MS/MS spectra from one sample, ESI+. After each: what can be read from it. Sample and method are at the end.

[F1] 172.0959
60.0466:30, 94.0654:191 [C6H8N+], 95.0723:42, 96.0810:255 [C6H10N+], 122.0595:121 [C7H8NO+], 124.0749:71 [C7H10NO+], 138.0540:26, 140.0696:1000 [C7H10NO2+], 141.0727:98, 146.0598:30, 154.0846:94 [C8H12NO2+], 155.0926:108, 172.0958:94 [C8H14NO3+ (precursor)]
Annotation: Ion formula C8H14NO3+; adduct and structure open. Estimated probability 0.99. Elutes at 22 s.

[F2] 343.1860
140.0704:60 [C7H10NO2+], 154.0847:59 [C8H12NO2+], 155.0927:165, 172.0962:1000 [C8H14NO3+], 173.0988:111, 174.1510:39, 180.0863:56 [C6H14NO5+], 191.0269:40
Annotation: Ion formula C16H27N2O6+; adduct and structure open. Estimated probability 0.97. Elutes at 24 s.

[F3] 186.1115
94.0644:68 [C6H8N+], 95.0718:50, 96.0826:59, 122.0595:127 [C7H8NO+], 124.0737:58, 140.0692:1000 [C7H10NO2+], 141.0722:118, 168.1013:87 [C9H14NO2+], 186.1140:71 [C9H16NO3+ (precursor)]
Annotation: Ion formula probably C9H16NO3+. Estimated probability 0.85. Elutes at 40 s.

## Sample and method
Source given for the study: food metagenome
Mass spectrometer: maXis
Material: food and beverage
Method: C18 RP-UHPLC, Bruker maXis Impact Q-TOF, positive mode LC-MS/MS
Extract: ethanol
Study: Global Foodomics dataset 3500
MassIVE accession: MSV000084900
